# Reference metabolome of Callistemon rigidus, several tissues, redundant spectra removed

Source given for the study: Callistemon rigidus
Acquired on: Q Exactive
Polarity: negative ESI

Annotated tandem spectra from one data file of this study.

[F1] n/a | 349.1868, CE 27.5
strong (>30%): 59.014 [C2H3O2-] 71.014 [C3H3O2-] 85.030 [C4H5O2-] 89.024 [C3H5O3-] 101.024 [C4H5O3-] 113.025 [C5H5O3-]
medium (5-30%): 73.029 [C3H5O2-] 83.014 [C4H3O2-] 87.009 [C3H3O3-] 95.014 [C5H3O2-] 99.009 [C4H3O3-] 116.929 119.035 [C4H7O4-] 136.077 161.046 [C6H9O5-] 179.056 [C6H11O6-] 187.134 [C10H19O3-] 349.187 [C16H29O8- (precursor)]
weak (<5%): 55.019 [C3H3O-] 58.006 72.993 [C2HO3-] 87.045 [C4H7O2-] 96.960 98.956 134.036 138.093 143.035 [C6H7O4-] 159.030 [C6H7O5-]
-> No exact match. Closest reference: 2-(6-hydroxy-2,6-dimethylocta-2,7-dienoxy)-6-(hydroxymethyl)oxane-3,4,5-triol, C=CC(C)(O)CCC=C(C)COC1OC(CO)C(O)C(O)C1O ([M-H]- 331.1762), shifted by +18.0106 (+H2O). That gives C16H29O8-. Suggests water added: a hydrated form, or a less dehydrated ion of the same compound.

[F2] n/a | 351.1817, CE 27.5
strong (>30%): 73.030 [C3H5O2-]
medium (5-30%): 219.066 [C12H11O4-] 277.145 [C16H21O4- loss of C3H6O2] 351.181 [C19H27O6- (precursor)]
weak (<5%): 234.090
-> Ion formula probably C19H27O6-. (p = 0.73)

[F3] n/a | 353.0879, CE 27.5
strong (>30%): 205.051 [C11H9O4-] 233.045 [C12H9O5-] 353.088 [C16H17O9- (precursor)]
medium (5-30%): 161.061 [C10H9O2-] 203.035 [C11H7O4-] 217.051 [C12H9O4-] 234.049 245.045 [C13H9O5-] 263.056 [C13H11O6- loss of C3H6O3]
weak (<5%): 119.050 [C8H7O-] 191.035 [C10H7O4-]
-> Likely formula C16H18O9 ([M-H]-, ion C16H17O9-). (p = 0.97).
Ranked candidates for C16H18O9 [M-H]-: 0.46 Biflorin, Cc1cc(=O)c2c(O)c(C3OC(CO)C(O)C(O)C3O)c(O)cc2o1; 0.19 Isobiflorin, Cc1cc(=O)c2c(O)cc(O)c(C3OC(CO)C(O)C(O)C3O)c2o1; 0.35 something else

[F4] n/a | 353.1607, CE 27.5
strong (>30%): 223.061 [C11H11O5-] 240.064 [C11H12O6-•]
medium (5-30%): 111.045 [C6H7O2-] 183.067 [C9H11O4-] 195.066 [C10H11O4-] 197.046 [C9H9O5-] 241.068 353.160 [C18H25O7- (precursor)]
weak (<5%): 169.014 194.059 211.061 222.053 224.064 239.056 [C11H11O6-]
-> Ion formula probably C18H25O7-. (p = 0.84)

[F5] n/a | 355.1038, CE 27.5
strong (>30%): 134.038 [C8H6O2-•] 160.017 175.040 [C10H7O3-] 191.071 [C11H11O3-] 193.051 [C10H9O4-] 235.061 [C12H11O5-] 265.071 [C13H13O6- loss of C3H6O3] 295.083 [C14H15O7- loss of C2H4O2]
medium (5-30%): 59.014 [C2H3O2-] 71.014 [C3H3O2-] 74.991 89.024 [C3H5O3-] 101.024 [C4H5O3-] 113.025 [C5H5O3-] 125.024 [C6H5O3-] 132.022 136.992 137.061 [C8H9O2-] 147.045 [C9H7O2-] 148.054 149.061 [C9H9O2-] 176.048 [C10H8O3-•] 178.027 [C9H6O4-•] 207.065 217.051 [C12H9O4-] 235.096 236.064 296.086
-> Ion formula C16H19O9-; adduct and structure open. (p = 1.00)

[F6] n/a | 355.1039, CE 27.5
strong (>30%): 209.082 [C11H13O4-] 235.061 [C12H11O5-] 237.077 [C12H13O5-] 249.077 [C13H13O5-]
medium (5-30%): 79.019 [C5H3O-] 105.020 [C3H5O4-] 111.045 [C6H7O2-] 139.040 [C7H7O3-] 145.015 [C5H5O5-] 147.082 [C10H11O-] 151.040 [C8H7O3-] 165.092 [C10H13O2-] 191.071 [C11H11O3-] 220.037 221.082 [C12H13O4-] 236.064 265.072 [C13H13O6- loss of C3H6O3] 267.087 [C13H15O6- loss of C3H4O3] 307.082 [C15H15O7- loss of CH4O2] 355.106 [C16H19O9- (precursor)]
weak (<5%): 71.014 135.045 203.072 219.067 253.073 [C12H13O6-] 295.083 [C14H15O7- loss of C2H4O2] 296.068
-> Likely formula C16H20O9 ([M-H]-, ion C16H19O9-). (p = 0.97)

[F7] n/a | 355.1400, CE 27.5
strong (>30%): 193.087 [C11H13O3-]
medium (5-30%): 107.087 [C8H11-] 149.097 [C10H13O-] 151.077 [C9H11O2-] 194.090
-> Likely formula C17H24O8 ([M-H]-, ion C17H23O8-). (p = 0.99).
Ranked candidates for C17H24O8 [M-H]-: 0.19 CCCc1cc(OC2OC(CO)C(O)C(O)C2O)cc(O)c1C(C)=O (in silico); 0.81 something else

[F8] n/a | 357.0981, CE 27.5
strong (>30%): 108.022 [C6H4O2-•] 123.045 [C7H7O2-] 161.061 [C10H9O2-] 189.056 [C11H9O3-] 233.046 [C12H9O5-] 357.098 [C19H17O7- (precursor)]
medium (5-30%): 145.066 [C10H9O-] 174.033 205.051 [C11H9O4-] 234.050 313.108 [C18H17O5- loss of CO2]
weak (<5%): 190.060
-> Ion formula C19H17O7-; adduct and structure open. (p = 0.99)

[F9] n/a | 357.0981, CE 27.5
strong (>30%): 108.022 [C6H4O2-•] 123.045 [C7H7O2-] 163.040 [C9H7O3-] 205.051 [C11H9O4-] 215.035 [C12H7O4-] 233.045 [C12H9O5-] 339.088 [C19H15O6- loss of H2O] 357.098 [C19H17O7- (precursor)]
medium (5-30%): 134.038 135.045 [C8H7O2-] 162.032 [C9H6O3-•] 187.040 [C11H7O3-] 189.056 [C11H9O3-] 254.059 297.076 [C17H13O5- loss of C2H4O2] 311.093 [C18H15O5- loss of CH2O2]
weak (<5%): 59.014 151.040 [C8H7O3-] 159.045 [C10H7O2-] 161.061 [C10H9O2-] 178.027 195.067 [C10H11O4-] 206.054 216.038 249.077 [C13H13O5-] 267.088 296.069 340.091
-> Ion formula C19H17O7-; adduct and structure open. (p = 1.00)

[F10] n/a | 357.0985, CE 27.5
strong (>30%): 297.077 [C17H13O5- loss of C2H4O2] 357.098 [C19H17O7- (precursor)]
medium (5-30%): 251.072 [C16H11O3-] 255.067 [C15H11O4-] 269.082 [C16H13O4- loss of C3H4O3] 281.082 [C17H13O4- loss of C2H4O3] 282.055 [C16H10O5-•] 283.062 [C16H11O5- loss of C3H6O2] 298.084 [C17H14O5-•] 342.074 [C18H14O7-•]
weak (<5%): 124.017 183.082 [C13H11O-] 211.077 [C14H11O2-] 224.085 227.071 [C14H11O3-] 239.071 [C15H11O3-] 240.043 [C14H8O4-•] 241.050 [C14H9O4-] 252.078 266.059 [C16H10O4-•] 279.066 [C17H11O4- loss of C2H6O3] 280.074 [C17H12O4-•] 298.050 299.089 299.992 301.072 [C16H13O6- loss of C3H4O] 327.086 341.067 [C18H13O7- loss of CH4]
-> Ion formula C19H17O7-; adduct and structure open. (p = 1.00)

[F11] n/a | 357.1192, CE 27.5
strong (>30%): 162.032 [C9H6O3-•] 195.066 [C10H11O4-] 357.119 [C16H21O9- (precursor)]
medium (5-30%): 59.014 [C2H3O2-] 71.014 [C3H3O2-] 89.024 [C3H5O3-] 101.025 [C4H5O3-] 108.022 [C6H4O2-•] 109.030 [C6H5O2-] 123.045 [C7H7O2-] 134.037 [C8H6O2-•] 177.056 [C10H9O3-] 179.035 [C9H7O4-] 180.043 [C9H8O4-•] 342.094
weak (<5%): 73.029 [C3H5O2-] 85.030 [C4H5O2-] 87.009 [C3H3O3-] 113.024 [C5H5O3-] 123.009 124.017 [C6H4O3-•] 137.025 [C7H5O3-] 151.041 [C8H7O3-] 152.012 161.024 [C9H5O3-] 163.039 164.048 [C9H8O3-•] 179.071 [C10H11O3-]
-> Likely formula C16H22O9 ([M-H]-, ion C16H21O9-). Class: Organooxygen compounds. (p = 1.00).
Ranked candidates for C16H22O9 [M-H]-: 0.18 COc1cc(C(=O)C(C)OC2OC(CO)C(O)C(O)C2O)ccc1O (in silico); 0.82 something else

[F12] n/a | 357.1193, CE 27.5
strong (>30%): 59.014 [C2H3O2-] 71.014 [C3H3O2-] 89.025 [C3H5O3-] 101.024 [C4H5O3-] 145.030 [C9H5O2-] 161.025 [C9H5O3-] 162.032 [C9H6O3-•] 177.056 [C10H9O3-] 180.043 [C9H8O4-•] 195.066 [C10H11O4-] 357.119 [C16H21O9- (precursor)]
medium (5-30%): 58.006 73.029 [C3H5O2-] 83.014 [C4H3O2-] 85.030 [C4H5O2-] 87.009 [C3H3O3-] 113.025 [C5H5O3-] 119.035 [C4H7O4-] 121.030 [C7H5O2-] 122.037 125.025 [C6H5O3-] 137.025 [C7H5O3-] 147.045 [C9H7O2-] 150.032 153.020 [C7H5O4-] 163.039 [C9H7O3-] 165.056 [C9H9O3-] 267.089
-> Likely formula C16H22O9 ([M-H]-, ion C16H21O9-). (p = 1.00)
